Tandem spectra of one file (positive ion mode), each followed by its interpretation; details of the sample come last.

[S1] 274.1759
203.1392   27 "C9H19N2O3+"
175.1078   28 "C7H15N2O3+"
157.1338   6 "C8H17N2O+"
157.0974   20 "C7H13N2O2+"
143.0816   73 "C6H11N2O2+"
132.1020   53 "C6H14NO2+"
129.1023   17 "C6H13N2O+"
118.0864   12 "C5H12NO2+"
115.0867   100 "C5H11N2O+"
86.0966   41 "C5H12N+"
Result: Ion C12H24N3O4+, likely [M+H]+ of C12H23N3O4; structure open. tR 1.1 min.
Structure candidates for C12H23N3O4 [M+H]+, most likely first: Ala-Ala-Leu, CC(C)CC(NC(=O)C(C)NC(=O)C(C)N)C(=O)O, p=0.19; Ala-Ala-Ile, CCC(C)C(NC(=O)C(C)NC(=O)C(C)N)C(=O)O, p=0.14; other, p=0.67

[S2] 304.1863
245.1286   8
233.1497   8 "C10H21N2O4+"
203.1393   13 "C9H19N2O3+"
173.0923   66 "C7H13N2O3+"
145.0973   100 "C6H13N2O2+"
132.1021   22 "C6H14NO2+"
127.0867   9 "C6H11N2O+"
101.0711   11 "C4H9N2O+"
100.0757   14 "C5H10NO+"
86.0966   21 "C5H12N+"
Result: Ion C13H26N3O5+, likely [M+H]+ of C13H25N3O5; structure open. tR 1.1 min.
Structure candidates for C13H25N3O5 [M+H]+, most likely first: Ala-Thr-Leu, CC(C)CC(NC(=O)C(NC(=O)C(C)N)C(C)O)C(=O)O, p=0.11; Thr-Ala-Leu, CC(C)CC(NC(=O)C(C)NC(=O)C(N)C(C)O)C(=O)O, p=0.06; Ala-Thr-Ile, CCC(C)C(NC(=O)C(NC(=O)C(C)N)C(C)O)C(=O)O, p=0.04; other, p=0.79

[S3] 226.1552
226.1553   67 "precursor"
209.1286   100 "C11H17N2O2+"
208.0975   4
184.9696   5
181.1336   5 "C10H17N2O+"
153.0658   3
125.0710   22 "C6H9N2O+"
121.0285   42 "C7H5O2+"
88.0394   16 "C3H6NO2+"
84.0810   6 "C5H10N+"
Result: The ion is C11H20N3O2+. Class: Carboxylic acids and derivatives. tR 1.1 min.

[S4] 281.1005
281.0977   13 "precursor"
235.1086   11
200.0712   10
175.0867   8
166.0864   20
162.0412   70 "C6H4N5O+"
136.0618   100 "C5H6N5+"
120.0809   20
120.0660   10 "C4H10NO3+"
88.0391   8 "C3H6NO2+"
Result: Ion C10H13N6O4+, likely [M+H]+ of C10H12N6O4; structure open. tR 1.2 min.
Structure candidates for C10H12N6O4 [M+H]+, most likely first: 3-hydroxy-2-(7H-purin-6-ylcarbamoylamino)butanoic acid, CC(O)C(NC(=O)Nc1ncnc2nc[nH]c12)C(=O)O, p=0.47; other, p=0.53

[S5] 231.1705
231.1704   100 "precursor"
213.1601   4 "C11H21N2O2+"
213.0325   6
185.1650   26 "C10H21N2O+"
185.0378   5
174.0221   15
167.0277   4
156.0114   9
132.1020   97 "C6H14NO2+"
86.0966   81 "C5H12N+"
Result: Ion C11H23N2O3+, likely [M+H]+ of C11H22N2O3; structure open. Class: Carboxylic acids and derivatives. tR 1.2 min.
Structure candidates for C11H22N2O3 [M+H]+, most likely first: Valylleucine, CC(C)CC(NC(=O)C(N)C(C)C)C(=O)O, p=0.25; ValylIsoleucine, CCC(C)C(NC(=O)C(N)C(C)C)C(=O)O, p=0.17; other, p=0.58

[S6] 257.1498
257.1499   19 "precursor"
239.1393   8 "C12H19N2O3+"
229.1548   100 "C11H21N2O3+"
211.1444   12 "C11H19N2O2+"
130.0499   11 "C5H8NO3+"
110.0966   10 "C7H12N+"
100.1121   18 "C6H14N+"
100.0757   56 "C5H10NO+"
86.0966   21 "C5H12N+"
82.0653   11 "C5H8N+"
Result: The ion is C12H21N2O4+. tR 1.2 min.

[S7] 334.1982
272.1603   38 "C12H22N3O4+"
233.1499   29 "C10H21N2O4+"
203.1026   90 "C8H15N2O4+"
185.0920   12 "C8H13N2O3+"
175.1078   87 "C7H15N2O3+"
157.0973   36 "C7H13N2O2+"
132.1019   17 "C6H14NO2+"
130.0863   100 "C6H12NO2+"
112.0757   18 "C6H10NO+"
86.0966   20 "C5H12N+"
Result: Ion C14H28N3O6+, likely [M+H]+ of C14H27N3O6; structure open. tR 1.2 min.

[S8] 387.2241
369.2129   37 "C17H29N4O5+"
270.1925   35
243.1341   46 "C11H19N2O4+"
242.1497   41 "C11H20N3O3+"
181.0974   70 "C9H13N2O2+"
172.0969   100 "C8H14NO3+"
171.1129   55 "C8H15N2O2+"
154.0864   82 "C8H12NO2+"
153.1024   40 "C8H13N2O+"
126.0915   36 "C7H12NO+"
Result: Ion C17H31N4O6+, likely [M+H]+ of C17H30N4O6; structure open. tR 1.2 min.

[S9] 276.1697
276.1702   70 "precursor"
259.1440   100 "C15H19N2O2+"
231.1495   19 "C14H19N2O+"
203.0815   7 "C11H11N2O2+"
175.0867   20 "C10H11N2O+"
129.1024   7 "C6H13N2O+"
120.0808   16 "C8H10N+"
112.0757   7 "C6H10NO+"
91.0543   9 "C7H7+"
84.0809   16 "C5H10N+"
Result: The ion is C15H22N3O2+. Class: Carboxylic acids and derivatives. tR 1.2 min.
Structure candidates for C15H21N3O2 [M+H]+, most likely first: 3-(4-aminobutyl)-6-benzylpiperazine-2,5-dione, NCCCCC1NC(=O)C(Cc2ccccc2)NC1=O, p=0.41; other, p=0.59

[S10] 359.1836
359.1830   100 "precursor"
342.1552   5 "C17H20N5O3+"
324.1450   6 "C17H18N5O2+"
300.1339   36 "C16H18N3O3+"
299.1497   6 "C16H19N4O2+"
282.1233   21 "C16H16N3O2+"
185.1649   4
167.0816   9 "C8H11N2O2+"
155.0812   5 "C7H11N2O2+"
86.0967   7 "C5H12N+"
Result: Ion C17H23N6O3+, likely [M+H]+ of C17H22N6O3; structure open. tR 1.2 min.
Structure candidates for C17H22N6O3 [M+H]+, most likely first: NC(N)=NCCCC1NC(=O)C2CC3(O)c4ccccc4NC3N2C1=O, p=0.49; other, p=0.51

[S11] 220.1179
220.1167   15 "precursor"
202.1073   10 "C9H16NO4+"
174.1127   49 "C8H16NO3+"
132.1020   64 "C6H14NO2+"
102.0551   16 "C4H8NO2+"
86.0966   100 "C5H12N+"
Result: Ion C9H18NO5+, likely [M+H]+ of C9H17NO5; structure open. tR 1.3 min.
Structure candidates for C9H17NO5 [M+H]+, most likely first: 2-(2,3-dihydroxypropanoylamino)-3-methylpentanoic acid, CCC(C)C(NC(=O)C(O)CO)C(=O)O, p=0.15; 2-(2,3-dihydroxypropanoylamino)-4-methylpentanoic acid, CC(C)CC(NC(=O)C(O)CO)C(=O)O (in silico), p=0.13; other, p=0.72

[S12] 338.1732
338.1707   60 "precursor"
239.1024   23 "C11H15N2O4+"
221.1283   17 "C12H17N2O2+"
191.1178   16 "C11H15N2O+"
182.0813   73 "C9H12NO3+"
165.0543   34 "C9H9O3+"
157.0973   22 "C7H13N2O2+"
136.0756   41 "C8H10NO+"
129.1022   100 "C6H13N2O+"
120.0809   45 "C8H10N+"
Result: Ion C16H24N3O5+, likely [M+H]+ of C16H23N3O5; structure open. tR 1.3 min.
Structure candidates for C16H23N3O5 [M+H]+, most likely first: Gly-Val-Tyr, CC(C)C(NC(=O)CN)C(=O)NC(Cc1ccc(O)cc1)C(=O)O, p=0.08; Val-Gly-Tyr, CC(C)C(N)C(=O)NCC(=O)NC(Cc1ccc(O)cc1)C(=O)O, p=0.06; other, p=0.86

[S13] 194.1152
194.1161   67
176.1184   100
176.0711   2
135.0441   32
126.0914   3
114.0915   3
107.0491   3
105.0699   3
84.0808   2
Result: Unassigned. tR 1.3 min.

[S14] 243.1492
243.1514   23 "precursor"
144.1021   44
130.0864   9
128.1071   2
123.0918   27 "C7H11N2+"
121.0649   100 "C8H9O+"
103.0542   2
98.0969   3
93.0701   3
86.0966   6 "C5H12N+"
Result: The ion is C15H19N2O+. tR 1.3 min.

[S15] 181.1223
181.1222   14 "precursor"
163.1119   20 "C11H15O+"
145.1013   7 "C11H13+"
135.1169   35 "C10H15+"
125.0962   9 "C8H13O+"
121.1013   15 "C9H13+"
111.0441   7 "C6H7O2+"
109.0649   11 "C7H9O+"
107.0856   100 "C8H11+"
93.0700   14 "C7H9+"
Result: The ion is C11H17O2+. tR 1.3 min.

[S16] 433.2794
217.1438   23 "C11H21O4+"
199.1329   95 "C11H19O3+"
181.1224   100 "C11H17O2+"
163.1120   25 "C11H15O+"
155.1066   41 "C9H15O2+"
143.0704   25 "C7H11O3+"
135.1168   29 "C10H15+"
125.0963   40 "C8H13O+"
107.0855   81 "C8H11+"
99.0805   64 "C6H11O+"
Result: The ion is C22H41O8+. tR 1.3 min.

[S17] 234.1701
217.1436   24 "C11H21O4+"
199.1329   92 "C11H19O3+"
181.1224   99 "C11H17O2+"
163.1119   30 "C11H15O+"
155.1067   49 "C9H15O2+"
143.0704   29
135.1168   34 "C10H15+"
125.0961   51 "C8H13O+"
107.0856   97 "C8H11+"
99.0805   100 "C6H11O+"
Result: Ion C11H24NO4+, likely [M+NH4]+ of C11H20O4; structure open. tR 1.4 min.

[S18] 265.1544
265.1545   100 "precursor"
247.1442   50 "C14H19N2O2+"
194.0570   1
179.1180   6 "C10H15N2O+"
161.1073   22 "C10H13N2+"
87.0442   8 "C4H7O2+"
86.0964   5 "C5H12N+"
Result: The ion is C14H21N2O3+. tR 1.4 min.

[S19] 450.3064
217.1439   100 "C11H21O4+"
199.1330   96 "C11H19O3+"
181.1225   67 "C11H17O2+"
172.0966   22 "C8H14NO3+"
163.1119   16 "C11H15O+"
155.1069   30 "C9H15O2+"
143.0702   20 "C7H11O3+"
125.0963   18 "C8H13O+"
107.0856   26 "C8H11+"
99.0805   38 "C6H11O+"
Result: The ion is C22H44NO8+. Another ion of the same compound would help confirm this. tR 1.4 min.

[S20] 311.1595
311.1596   100 "precursor"
293.1493   22 "C15H21N2O4+"
263.1390   1
203.1180   3 "C12H15N2O+"
177.1024   12 "C10H13N2O+"
173.1075   6 "C11H13N2+"
161.1073   2 "C10H13N2+"
159.0918   10 "C10H11N2+"
Result: Best formula C15H22N2O5 as [M+H]+; not identified further. tR 1.4 min.

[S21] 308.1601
303.0857   4
219.1131   22 "C12H15N2O2+"
191.1180   35 "C11H15N2O+"
161.0923   10 "C6H13N2O3+"
120.0809   100 "C8H10N+"
Result: Ion C15H22N3O4+, likely [M+H]+ of C15H21N3O4; structure open. Class: Polypeptides. tR 1.4 min.
Structure candidates for C15H21N3O4 [M+H]+, most likely first: Phe-Ala-Ala, CC(NC(=O)C(C)NC(=O)C(N)Cc1ccccc1)C(=O)O, p=0.45; H-Ala-Phe-Ala-OH, CC(N)C(=O)NC(Cc1ccccc1)C(=O)NC(C)C(=O)O, p=0.04; other, p=0.51

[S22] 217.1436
199.1329   18 "C11H19O3+"
181.1224   39 "C11H17O2+"
163.1119   17 "C11H15O+"
155.1067   19 "C9H15O2+"
143.1069   15 "C8H15O2+"
135.1168   30 "C10H15+"
125.0962   44 "C8H13O+"
107.0856   100 "C8H11+"
99.0805   97 "C6H11O+"
81.0701   30 "C6H9+"
Result: The ion is C11H21O4+. Class: Oxolanes. May be an in-source fragment of S17. tR 1.4 min.

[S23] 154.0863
154.0863   94 "precursor"
136.0758   55 "C8H10NO+"
136.0394   46
126.0913   11 "C7H12NO+"
124.0758   88 "C7H10NO+"
108.0808   100 "C7H10N+"
96.0808   21 "C6H10N+"
91.0544   9 "C7H7+"
84.0809   9 "C5H10N+"
81.0701   10 "C6H9+"
Result: The ion is C8H12NO2+. tR 1.4 min.

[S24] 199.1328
199.1317   68 "precursor"
181.1223   59 "C11H17O2+"
153.1277   50 "C10H17O+"
153.0659   58
135.1169   41 "C10H15+"
125.0962   100 "C8H13O+"
107.0856   75 "C8H11+"
99.0805   68 "C6H11O+"
85.0650   62 "C5H9O+"
81.0702   53 "C6H9+"
Result: Formula only (level 4): ion C11H19O3+; adduct uncertain. Possibly an in-source product of S19. tR 1.4 min.

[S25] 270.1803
270.1805   77 "precursor"
228.1708   55 "C11H22N3O2+"
211.1443   100 "C11H19N2O2+"
183.1494   11 "C10H19N2O+"
155.1181   29 "C8H15N2O+"
127.0866   11 "C6H11N2O+"
126.0915   6 "C7H12NO+"
116.0708   7 "C5H10NO2+"
86.0965   12 "C5H12N+"
84.0810   7 "C5H10N+"
Result: Level 4: C13H23N3O3 | [M+H]+. tR 1.4 min.

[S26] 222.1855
222.1855   100 "precursor"
136.1121   2
130.1227   19 "C7H16NO+"
114.1279   2
91.0543   46 "C7H7+"
Result: Ion C14H24NO+, likely [M]+ of C14H24NO; structure open. Class: Benzene and substituted derivatives. tR 1.4 min.
Structure candidates for C14H24NO [M]+, most likely first: C[N+](C)(CCCCCO)Cc1ccccc1 (in silico), p=0.19; other, p=0.81

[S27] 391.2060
391.2049   16 "precursor"
373.1973   30 "C17H29N2O7+"
355.1867   100 "C17H27N2O6+"
307.1649   83 "C16H23N2O4+"
230.1388   70 "C11H20NO4+"
229.1550   18 "C11H21N2O3+"
212.1282   13 "C11H18NO3+"
164.1071   16 "C10H14NO+"
149.0235   53 "C8H5O3+"
116.0707   24 "C5H10NO2+"
Result: Ion C17H31N2O8+, likely [M+H]+ of C17H30N2O8; structure open. tR 1.5 min.
Structure candidates for C17H30N2O8 [M+H]+, most likely first: CC(C)CC(NCC(=O)C(O)C(O)C(O)CO)C(=O)N1CCCC1C(=O)O (in silico), p=0.15; other, p=0.85

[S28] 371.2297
355.0712   3
285.0086   6
187.1078   100 "C8H15N2O3+"
185.1285   2
157.1337   11 "C8H17N2O+"
126.0916   3
91.0575   6
86.0966   11 "C5H12N+"
Result: Ion C17H31N4O5+, likely [M+H]+ of C17H30N4O5; structure open. tR 1.5 min.

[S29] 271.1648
271.1649   53 "precursor"
253.1546   3
225.1597   9 "C12H21N2O2+"
174.1126   14 "C8H16NO3+"
131.0492   6 "C9H7O+"
128.1069   3
123.0553   5 "C6H7N2O+"
112.0757   100 "C6H10NO+"
103.0543   5 "C8H7+"
84.0810   13 "C5H10N+"
Result: Ion C13H23N2O4+, likely [M+H]+ of C13H22N2O4; structure open. tR 1.5 min.

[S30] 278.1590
204.0869   23 "C8H14NO5+"
186.0762   18
168.0657   26
144.0656   23 "C6H10NO3+"
138.0551   100 "C7H8NO2+"
126.0550   37 "C6H8NO2+"
109.0285   2
98.0601   5 "C5H8NO+"
96.0445   5 "C5H6NO+"
84.0446   10 "C4H6NO+"
Result: Ion C12H24NO6+, likely [M+H]+ of C12H23NO6; structure open. tR 1.5 min.
Structure candidates for C12H23NO6 [M+H]+, most likely first: CCCCOC1OC(CO)C(O)C(O)C1NC(C)=O, p=0.07; CCC(C)OC1OC(CO)C(O)C(O)C1NC(C)=O, p=0.06; other, p=0.87

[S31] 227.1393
227.1393   100 "precursor"
209.1286   26 "C11H17N2O2+"
191.1180   40 "C11H15N2O+"
179.1180   3 "C10H15N2O+"
165.1022   4 "C9H13N2O+"
163.1231   16 "C10H15N2+"
161.1075   3 "C10H13N2+"
149.1075   26 "C9H13N2+"
137.1074   8 "C8H13N2+"
86.0966   8 "C5H12N+"
Result: Ion C11H19N2O3+, likely [M+H]+ of C11H18N2O3; structure open. tR 1.5 min.
Structure candidates for C11H18N2O3 [M+H]+, most likely first: Cc1nc(C)c(CC(O)C(O)CO)nc1C (in silico), p=0.12; other, p=0.88

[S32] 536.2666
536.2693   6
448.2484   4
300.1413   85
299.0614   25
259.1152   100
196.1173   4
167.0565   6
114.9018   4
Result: No confident match or formula. tR 1.6 min.

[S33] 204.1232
204.1231   20 "precursor"
186.0551   3
158.1177   48 "C8H16NO2+"
148.0605   6 "C5H10NO4+"
138.0550   3
131.0339   15 "C5H7O4+"
130.0499   98 "C5H8NO3+"
102.0550   19 "C4H8NO2+"
85.0285   7 "C4H5O2+"
84.0445   100 "C4H6NO+"
Result: The ion is C9H18NO4+. tR 1.6 min.

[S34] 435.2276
435.2280   10 "precursor"
279.1370   9 "C11H23N2O4S+"
270.1809   10 "C13H24N3O3+"
265.1215   47 "C10H21N2O4S+"
201.1234   13 "C9H17N2O3+"
171.1129   20 "C8H15N2O2+"
166.0534   100 "C5H12NO3S+"
143.1180   30 "C7H15N2O+"
86.0966   19 "C5H12N+"
75.0266   8 "C3H7S+"
Result: Ion C18H35N4O6S+, likely [M+H]+ of C18H34N4O6S; structure open. Class: Polypeptides. tR 1.6 min.
Structure candidates for C18H34N4O6S [M+H]+, most likely first: CCC(C)C(NC(=O)CN)C(=O)NC(C(=O)NC(CCS(C)=O)C(=O)O)C(C)C (in silico), p=0.07; CC(C)CC(NC(=O)CN)C(=O)NC(C(=O)NC(CCS(C)=O)C(=O)O)C(C)C (in silico), p=0.03; other, p=0.90

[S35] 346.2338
328.2235   3
233.1495   3
227.1756   20 "C12H23N2O2+"
215.1393   4 "C10H19N2O3+"
199.1805   62 "C11H23N2O+"
187.0867   3
120.0657   3
86.0966   100 "C5H12N+"
Result: Ion C16H32N3O5+, likely [M+H]+ of C16H31N3O5; structure open. Class: Polypeptides. tR 1.6 min.

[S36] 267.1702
267.1698   70 "precursor"
249.1598   14 "C14H21N2O2+"
249.1233   19
231.1131   7
221.1651   8 "C13H21N2O+"
219.1132   12 "C12H15N2O2+"
203.1180   8 "C12H15N2O+"
189.1023   100 "C11H13N2O+"
187.0867   6 "C11H11N2O+"
185.1073   7 "C12H13N2+"
Result: Best ion formula, uncertain: C14H23N2O3+. tR 1.6 min.

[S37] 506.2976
506.3004   24 "precursor"
407.2294   41 "C20H31N4O5+"
310.1757   100 "C15H24N3O4+"
213.1235   72 "C10H17N2O3+"
205.0644   13 "C15H9O+"
197.1287   22 "C10H17N2O2+"
195.1129   18 "C10H15N2O2+"
169.1337   25 "C9H17N2O+"
126.0550   21 "C6H8NO2+"
98.0602   14 "C5H8NO+"
Result: Ion C25H40N5O6+, likely [M+H]+ of C25H39N5O6; structure open. Class: Polypeptides. tR 1.6 min.
Structure candidates for C25H39N5O6 [M+H]+, most likely first: CC(C)C(N)C(=O)N1CCCC1C(=O)N1CCCC1C(=O)N1CCCC1C(=O)N1CCCC1C(=O)O (in silico), p=0.20; other, p=0.80

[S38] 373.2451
284.1968   11 "C14H26N3O3+"
239.1760   6 "C13H23N2O2+"
203.1393   57 "C9H19N2O3+"
189.1233   27 "C8H17N2O3+"
185.1651   3
185.1286   25 "C9H17N2O2+"
171.1129   34 "C8H15N2O2+"
157.1336   32 "C8H17N2O+"
143.1180   48 "C7H15N2O+"
86.0966   100 "C5H12N+"
Result: Ion C17H33N4O5+, likely [M+H]+ of C17H32N4O5; structure open. tR 1.6 min.

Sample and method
Sample origin: Amycolatopsis
Instrument: Q-Exactive
Study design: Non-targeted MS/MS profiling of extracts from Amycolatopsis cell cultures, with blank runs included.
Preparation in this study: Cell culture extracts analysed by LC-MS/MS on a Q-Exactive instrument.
Material: cell culture extract
Method: Q-Exactive LC-MS/MS
Dataset: Amycolatopsis Extracts
